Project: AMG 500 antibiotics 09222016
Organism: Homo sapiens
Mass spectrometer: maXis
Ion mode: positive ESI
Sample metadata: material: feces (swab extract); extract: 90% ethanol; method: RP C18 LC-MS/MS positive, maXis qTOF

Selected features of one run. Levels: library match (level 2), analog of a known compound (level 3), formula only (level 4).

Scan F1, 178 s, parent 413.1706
265.0608 70 C15H9N2O3+ (C7H16O3 lost)
333.1608 63 C21H21N2O2+ (CH4O4 lost)
377.1491 475 C22H21N2O4+ (2 H2O lost)
378.1523 85
395.1602 918 C22H23N2O5+ (H2O lost)
396.1645 195
413.1715 999 C22H25N2O6+ precursor
Annotation?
C22H25N2O6+; most likely C22H24N2O6 as [M+H]+. No structure assigned. (p = 0.97)

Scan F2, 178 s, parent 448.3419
128.0711 59 C6H10NO2+
161.1324 111 C12H17+
255.2104 47 C19H27+ (C8H19NO4 lost)
273.2213 88 C19H29O+ (C8H17NO3 lost)
428.3187 69
430.3317 999 C27H44NO3+ (H2O lost)
431.3347 214
448.3428 366 C27H46NO4+ precursor
Best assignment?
Composition C27H46NO4+; not identified further. Class: Steroids and steroid derivatives. (p = 1.00)

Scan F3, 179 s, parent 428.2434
168.0819 47
169.0855 32 C9H13O3+
180.0810 27 C13H10N+
194.1192 23
350.2102 130 C23H28NO2+ (C2H6O3 lost)
351.2220 30
364.2273 55 C24H30NO2+ (CH2O2 + H2O lost)
392.2238 554 C25H30NO3+ (2 H2O lost)
393.2262 133
394.2275 38
410.2336 133 C25H32NO4+ (H2O lost)
411.2433 34
428.2447 999 C25H34NO5+ precursor
What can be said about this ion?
Composition C25H34NO5+; not identified further. (p = 0.99).
Possible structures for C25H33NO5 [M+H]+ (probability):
Cytochalasin Z11, C=C1C(C)C2C(Cc3ccccc3)NC(=O)C2(O)C(C=CCC(C)C(=O)C(C)O)C1O, p=18%
Cytochalasin Z15E, CC(=O)C(O)C(C)CC=CC1C2OC2(C)C(C)C2C(Cc3ccccc3)NC(=O)C12O, p=3%
none of these, p=79%

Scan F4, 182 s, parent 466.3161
76.0378 79
133.0992 48
143.0823 46
145.1026 63
147.1182 80
155.0886 51
157.1005 127 C12H13+
158.0819 77 C7H12NO3+
159.1149 78
169.1000 49 C13H13+
171.1199 59
183.1158 67 C14H15+
185.1343 55
187.1504 53
199.1478 118 C15H19+
209.1315 119 C16H17+
211.1498 54
213.1646 76 C16H21+
215.1786 41
227.1429 87 C16H19O+
239.1828 54
319.2421 100 C24H31+ (C2H13NO6 lost)
320.2437 47
337.2529 372 C24H33O+ (C2H11NO5 lost)
338.2553 72
412.2840 999 C26H38NO3+ (3 H2O lost)
413.2891 304
414.2944 51
430.2956 402 C26H40NO4+ (2 H2O lost)
431.2973 104
448.2696 43
448.3118 53
Annotation?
Formula C26H43NO6, ion [M+H]+. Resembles glycocholic acid (C1C(O)CCC2(C)C1CC(O)C1C2CC(O)C2(C)C(C(C)CCC(=O)NCC(=O)O)CCC12) but not peak for peak; possibly an isomer. Belongs to Lipids and lipid-like molecules > Steroids and steroid derivatives.

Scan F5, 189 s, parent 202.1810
174.1855 676 C10H24NO+ (CO lost)
184.1710 218
202.1806 999 C11H24NO2+ precursor
Which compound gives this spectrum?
C11H24NO2+; most likely C11H23NO2 as [M+H]+. No structure assigned. (p = 0.97).
Possible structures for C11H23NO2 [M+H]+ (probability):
CCCCCCCCN(C=O)CCO (in silico), p=18%
none of these, p=82%

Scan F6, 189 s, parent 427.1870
181.0785 94
192.0710 55
208.0634 46
237.0687 44
262.0747 61
265.0620 100 C15H9N2O3+ (C8H18O3 lost)
347.1766 125 C22H23N2O2+ (CH4O4 lost)
391.1660 785 C23H23N2O4+ (2 H2O lost)
392.1707 148
409.1762 999 C23H25N2O5+ (H2O lost)
410.1801 194
427.1875 884 C23H27N2O6+ precursor
Which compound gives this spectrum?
C23H27N2O6+; most likely C23H26N2O6 as [M+H]+. No structure assigned. (p = 0.91)

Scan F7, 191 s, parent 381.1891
93.0705 27 C7H9+
107.0855 17 C8H11+
110.0722 15
119.0845 23 C9H11+
121.1017 81 C9H13+
122.1032 21
147.0468 14
161.1320 54 C12H17+
177.1110 12 C8H17O4+
178.1337 14
179.1412 28 C10H20NaO+
201.1271 22 C14H17O+ (C4H13NaO6 lost)
215.0448 12
223.1582 29
227.1840 20
237.1473 24
239.1686 15
261.1425 86
292.9275 14
298.1309 15
302.1519 18
317.2004 15
319.1508 64 C16H24NaO5+ (C2H6O2 lost)
320.1582 20
321.1678 294 C16H26NaO5+ (C2H4O2 lost)
322.1721 70
323.1443 36 C15H24NaO6+ (C3H6O lost)
345.1771 23
379.1753 72
381.1887 999 C18H30NaO7+ precursor
Annotation?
C18H30NaO7+; most likely C18H30O7 as [M+Na]+. No structure assigned. Class: Carboxylic acids and derivatives. (p = 0.94).
Possible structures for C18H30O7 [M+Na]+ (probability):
2-[6-(2,4-diacetyloxybutyl)-3-methyloxan-2-yl]ethyl acetate, CC(=O)OCCC(CC1CCC(C)C(CCOC(C)=O)O1)OC(C)=O, p=18%
none of these, p=82%

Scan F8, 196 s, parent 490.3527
119.0864 31 C9H11+
121.0638 83 C8H9O+
121.0992 34
133.1009 38 C10H13+
145.1003 38 C11H13+
147.1187 57
156.1031 52
159.1171 56 C12H15+
161.0965 45 C11H13O+
161.1329 220 C12H17+
164.1060 29 C10H14NO+
165.0922 27
255.2110 140 C19H27+
273.2216 230 C19H29O+
383.2956 79 C26H39O2+ (C3H9NO3 lost)
384.3006 32
412.3200 187 C27H42NO2+ (C2H6O3 lost)
413.3273 42 C24H45O5+ (C5H3N lost)
428.3131 33 C27H42NO3+ (C2H6O2 lost)
430.3323 674 C27H44NO3+ (C2H4O2 lost)
431.3370 138
472.3442 113 C29H46NO4+ (H2O lost)
473.3472 57
488.3366 31
490.3531 999 C29H48NO5+ precursor
Identity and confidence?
Composition C29H48NO5+; not identified further. Class: Steroids and steroid derivatives. (p = 1.00)

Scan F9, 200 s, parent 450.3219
76.0388 119 C2H6NO2+
95.0870 59
119.0827 64
129.0737 54
131.0859 57 C10H11+
143.0838 73
145.1050 83
147.1154 94
161.1316 76 C12H17+
169.1003 43 C13H13+
175.1475 50 C13H19+
181.0406 40
185.1334 58 C14H17+
211.1494 49 C16H19+
254.1996 40
321.2551 69
322.2664 55
339.2698 162 C24H35O+ (C2H9NO4 lost)
414.3008 999 C26H40NO3+ (2 H2O lost)
415.3011 211
416.3060 46
430.2204 53
430.3317 132
432.3100 122 C26H42NO4+ (H2O lost)
Annotation?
[M+H]+ of C26H43NO5: Glycoursodeoxycholic acid, CC(CCC(=O)NCC(=O)O)C1CCC2C3C(O)CC4CC(O)CCC4(C)C3CCC12C, or an isomer much like it. Class: Steroids and steroid derivatives. (p = 0.93).
Possible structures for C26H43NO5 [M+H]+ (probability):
glycodeoxycholic acid, CC(CCC(=O)NCC(=O)O)C1CCC2C3CCC4CC(O)CCC4(C)C3CC(O)C12C, p=17%
Glycoursodeoxycholic acid, CC(CCC(=O)NCC(=O)O)C1CCC2C3C(O)CC4CC(O)CCC4(C)C3CCC12C, p=8%
Glycohyodeoxycholic acid, CC(CCC(=O)NCC(=O)O)C1CCC2C3CC(O)C4CC(O)CCC4(C)C3CCC12C, p=7%
none of these, p=68%

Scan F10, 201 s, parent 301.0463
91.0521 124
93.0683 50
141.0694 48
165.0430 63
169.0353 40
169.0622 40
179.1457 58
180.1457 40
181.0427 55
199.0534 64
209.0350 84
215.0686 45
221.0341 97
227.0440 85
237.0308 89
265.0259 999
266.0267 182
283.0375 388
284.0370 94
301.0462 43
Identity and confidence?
No annotation.

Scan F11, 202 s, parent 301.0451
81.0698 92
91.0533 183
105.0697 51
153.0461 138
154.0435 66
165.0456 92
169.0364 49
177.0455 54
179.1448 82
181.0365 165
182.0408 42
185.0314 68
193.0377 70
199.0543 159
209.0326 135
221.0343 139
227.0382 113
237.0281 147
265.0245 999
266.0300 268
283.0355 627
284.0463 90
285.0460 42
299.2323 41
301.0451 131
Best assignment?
C14H9N2O6+; most likely C14H8N2O6 as [M+H]+. No structure assigned. (p = 0.95)

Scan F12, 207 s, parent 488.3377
105.0745 22
107.0841 39
119.0863 48 C9H11+
121.0646 92 C8H9O+
121.1029 19
123.0804 24 C8H11O+
135.0793 42
146.0950 30
147.0815 53
157.0987 21
159.1160 34 C12H15+
161.0934 20
161.1339 258
162.1372 33
164.1087 24
165.0910 25 C10H13O2+
173.1376 22
178.1233 34 C11H16NO+
179.1061 34 C11H15O2+
253.1976 29
271.2086 247
272.2090 69
273.2187 27
381.2775 70 C26H37O2+ (C3H9NO3 lost)
410.3047 141 C27H40NO2+ (C2H6O3 lost)
411.3098 30
428.3148 462 C27H42NO3+ (C2H4O2 lost)
429.3196 162
430.3242 20
470.3260 89 C29H44NO4+ (H2O lost)
471.3247 27
472.3434 23
488.3397 999 C29H46NO5+ precursor
What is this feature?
C29H46NO5+; most likely C29H45NO5 as [M+H]+. No structure assigned. Class: Steroids and steroid derivatives. (p = 0.94)

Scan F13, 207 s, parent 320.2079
81.0692 377 C6H9+
83.0845 64 C6H11+
85.0647 50 C5H9O+
93.0704 44 C7H9+
99.0819 54
121.1027 68
123.1173 999 C9H15+ (C6H15NO6 lost)
124.1208 126
163.1501 77
164.1466 58
179.1425 90 C12H19O+ (C3H11NO5 lost)
181.1583 90 C12H21O+ (C3H9NO5 lost)
183.1386 107 C11H19O2+ (C4H11NO4 lost)
243.1578 153 C13H23O4+ (C2H7NO2 lost)
263.1612 76
318.2085 51
Which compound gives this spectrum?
C15H30NO6+; most likely C15H26O6 as [M+NH4]+. No structure assigned. (p = 0.95)

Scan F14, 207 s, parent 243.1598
79.0541 98 C6H7+ (C7H16O4 lost)
81.0697 420 C6H9+ (C7H14O4 lost)
123.1163 999 C9H15+ (C4H8O4 lost)
181.1675 42
183.1458 64
241.1851 61
243.1592 51 C13H23O4+ precursor
Best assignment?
C13H23O4+; most likely C13H22O4 as [M+H]+. No structure assigned. (p = 0.91)

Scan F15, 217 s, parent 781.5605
145.1009 88 C11H13+
199.1471 76 C15H19+
213.1657 59
309.2578 340 C23H33+
310.2620 87
325.2506 58 C23H33O+
337.2537 72 C24H33O+
355.2636 349 C24H35O2+
356.2660 73
371.2600 60 C24H35O3+
372.2587 40
373.2742 675 C24H37O3+
374.2769 184
375.2817 45
389.2678 69 C24H37O4+
391.2837 999 C24H39O4+
392.2886 263
Best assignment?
Composition C48H77O8+; not identified further. Class: Steroids and steroid derivatives. (p = 1.00)

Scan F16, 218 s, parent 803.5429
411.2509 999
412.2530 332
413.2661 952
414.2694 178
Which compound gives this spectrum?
Composition C48H76NaO8+; not identified further. Class: Steroids and steroid derivatives. (p = 1.00)

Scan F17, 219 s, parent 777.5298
119.0852 75 C9H11+
133.0993 44
145.1022 80
147.1170 232 C11H15+
157.1028 53
161.1327 55 C12H17+
169.1006 46 C13H13+
199.1463 98
211.1491 53 C16H19+
213.1634 73 C16H21+
225.1674 44
243.1407 46
307.2418 69 C23H31+
325.2527 634 C23H33O+
326.2554 148
335.2348 89 C24H31O+
353.2503 194
354.2517 55
371.2578 999 C24H35O3+
372.2608 260
389.2684 710 C24H37O4+
390.2702 198
391.2796 65
Which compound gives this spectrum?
Composition C48H73O8+; not identified further. Class: Steroids and steroid derivatives. (p = 1.00)

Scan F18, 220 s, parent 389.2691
133.1018 49 C10H13+
145.1023 119
147.1172 180 C11H15+
157.1024 41
159.1174 41 C12H15+
161.1321 50 C12H17+
197.1331 48 C15H17+ (C9H20O4 lost)
199.1479 58 C15H19+ (C9H18O4 lost)
213.1645 73 C16H21+ (C8H16O4 lost)
307.2417 43 C23H31+ (CH6O4 lost)
325.2523 722 C23H33O+ (CH2O2 + H2O lost)
326.2546 168
335.2371 74 C24H31O+ (3 H2O lost)
353.2475 322 C24H33O2+ (2 H2O lost)
354.2522 67
371.2583 999 C24H35O3+ (H2O lost)
372.2614 244
Which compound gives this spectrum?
Composition C24H37O4+; not identified further. Class: Steroids and steroid derivatives. (p = 1.00)
